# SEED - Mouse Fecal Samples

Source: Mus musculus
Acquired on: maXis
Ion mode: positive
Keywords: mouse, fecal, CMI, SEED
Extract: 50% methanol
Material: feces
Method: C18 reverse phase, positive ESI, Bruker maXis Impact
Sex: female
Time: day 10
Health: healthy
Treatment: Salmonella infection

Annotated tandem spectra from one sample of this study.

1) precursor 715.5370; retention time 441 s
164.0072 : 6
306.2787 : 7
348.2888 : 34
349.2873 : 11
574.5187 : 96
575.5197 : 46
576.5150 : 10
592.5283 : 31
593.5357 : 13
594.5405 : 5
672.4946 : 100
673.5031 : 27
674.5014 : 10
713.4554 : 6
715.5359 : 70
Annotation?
C37H77N2NaO7P+; most likely C37H77N2O7P as [M+Na]+. No structure assigned.
Peak assignments: 164.0072: C2H8NNaO4P+; 306.2787: C20H36NO+; 348.2888: C22H38NO2+; 672.4946: C35H72NNaO7P+ (loss of C2H5N); 715.5359: C37H77N2NaO7P+ (precursor)

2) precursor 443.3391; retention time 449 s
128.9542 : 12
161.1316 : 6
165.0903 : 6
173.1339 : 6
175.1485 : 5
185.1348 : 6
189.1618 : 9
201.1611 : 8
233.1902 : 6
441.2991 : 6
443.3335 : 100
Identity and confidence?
Unassigned.

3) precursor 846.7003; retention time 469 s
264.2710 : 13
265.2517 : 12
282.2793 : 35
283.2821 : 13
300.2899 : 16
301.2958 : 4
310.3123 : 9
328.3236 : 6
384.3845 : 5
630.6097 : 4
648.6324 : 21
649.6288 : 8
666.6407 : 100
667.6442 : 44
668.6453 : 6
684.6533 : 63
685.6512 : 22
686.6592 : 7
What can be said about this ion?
C48H96NO10+; most likely C48H95NO10 as [M+H]+. No structure assigned.
Peak assignments: 265.2517: C18H33O+; 282.2793: C18H36NO+; 300.2899: C18H38NO2+; 384.3845: C24H50NO2+; 649.6288: C46H81O+ (loss of C2H15NO9); 666.6407: C42H84NO4+ (loss of C6H12O6)

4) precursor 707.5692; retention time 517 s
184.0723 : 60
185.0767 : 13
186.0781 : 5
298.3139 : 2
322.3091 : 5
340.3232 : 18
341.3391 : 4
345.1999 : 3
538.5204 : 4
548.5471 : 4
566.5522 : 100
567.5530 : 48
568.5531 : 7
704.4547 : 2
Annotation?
Composition C38H80N2O7P+; not identified further.
Peak assignments: 184.0723: C5H15NO4P+; 322.3091: C21H40NO+

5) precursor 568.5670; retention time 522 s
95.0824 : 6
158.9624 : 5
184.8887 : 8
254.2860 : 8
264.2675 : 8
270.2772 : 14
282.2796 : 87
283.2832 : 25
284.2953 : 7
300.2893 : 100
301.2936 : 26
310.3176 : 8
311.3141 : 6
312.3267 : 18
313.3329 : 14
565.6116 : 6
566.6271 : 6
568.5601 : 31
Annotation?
Composition C36H74NO3+; not identified further.
Peak assignments: 264.2675: C18H34N+; 270.2772: C17H36NO+; 282.2796: C18H36NO+; 284.2953: C18H38NO+; 300.2893: C18H38NO2+; 312.3267: C20H42NO+; 568.5601: C36H74NO3+ (precursor)

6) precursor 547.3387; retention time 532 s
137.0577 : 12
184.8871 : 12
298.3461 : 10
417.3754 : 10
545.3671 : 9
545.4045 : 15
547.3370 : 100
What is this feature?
Unassigned.

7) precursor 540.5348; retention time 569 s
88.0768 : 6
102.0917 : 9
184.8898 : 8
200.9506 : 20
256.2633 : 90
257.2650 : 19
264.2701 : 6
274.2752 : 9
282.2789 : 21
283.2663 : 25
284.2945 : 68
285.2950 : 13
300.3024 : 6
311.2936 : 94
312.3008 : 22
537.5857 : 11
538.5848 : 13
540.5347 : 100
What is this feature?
Composition C34H70NO3+; not identified further.
Peak assignments: 102.0917: C5H12NO+; 256.2633: C16H34NO+; 282.2789: C18H36NO+; 284.2945: C18H38NO+; 311.2936: C20H39O2+; 540.5347: C34H70NO3+ (precursor)

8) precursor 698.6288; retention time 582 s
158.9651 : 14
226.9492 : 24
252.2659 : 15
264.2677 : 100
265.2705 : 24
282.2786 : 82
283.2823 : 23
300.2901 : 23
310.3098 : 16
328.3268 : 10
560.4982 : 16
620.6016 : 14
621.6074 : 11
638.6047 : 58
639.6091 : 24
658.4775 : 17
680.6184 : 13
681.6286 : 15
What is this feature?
Composition C42H84NO6+; not identified further.
Peak assignments: 264.2677: C18H34N+; 282.2786: C18H36NO+; 300.2901: C18H38NO2+; 310.3098: C20H40NO+; 638.6047: C40H80NO4+ (loss of C2H4O2); 680.6184: C42H82NO5+ (loss of H2O)

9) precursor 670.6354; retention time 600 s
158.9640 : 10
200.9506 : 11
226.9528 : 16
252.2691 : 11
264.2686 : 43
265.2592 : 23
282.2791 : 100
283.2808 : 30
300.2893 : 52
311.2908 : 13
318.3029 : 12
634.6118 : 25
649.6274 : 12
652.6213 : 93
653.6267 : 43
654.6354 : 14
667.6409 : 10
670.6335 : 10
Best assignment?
C41H84NO5+; most likely C41H83NO5 as [M+H]+. No structure assigned.
Peak assignments: 252.2691: C17H34N+; 264.2686: C18H34N+; 282.2791: C18H36NO+; 300.2893: C18H38NO2+; 634.6118: C41H80NO3+ (loss of 2 H2O); 652.6213: C41H82NO4+ (loss of H2O); 670.6335: C41H84NO5+ (precursor)

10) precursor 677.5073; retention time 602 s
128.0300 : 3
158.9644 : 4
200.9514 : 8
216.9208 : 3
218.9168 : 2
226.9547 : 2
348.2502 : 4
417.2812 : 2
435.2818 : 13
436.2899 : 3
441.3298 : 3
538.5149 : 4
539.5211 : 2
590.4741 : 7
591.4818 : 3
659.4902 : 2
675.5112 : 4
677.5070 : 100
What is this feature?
C37H70N2NaO7+; most likely C37H70N2O7 as [M+Na]+. No structure assigned.
Possible structures for C37H70N2O7 [M+Na]+ (probability): CC(C)CCCCCCCCCCCC(=O)OC(CCCCCCCCCCCC(C)C)CC(=O)NCC(=O)NC(CO)C(=O)O, p=0.45; NAGlySer 15:0/17:0, CCCCCCCCCCCCCCC(=O)OC(CCCCCCCC)CCCCCCCC(=O)NCC(=O)NC(CO)C(=O)O, p=0.14; CCCC(C)CCCCCCCCCC(CC(=O)NCC(=O)NC(CO)C(=O)O)OC(=O)CCCCCCCCCCCC(C)C, p=0.04; other, p=0.37
Peak assignments: 435.2818: C22H40N2NaO5+; 538.5149: C34H68NO3+ (loss of C3H2NNaO4); 677.5070: C37H70N2NaO7+ (precursor)
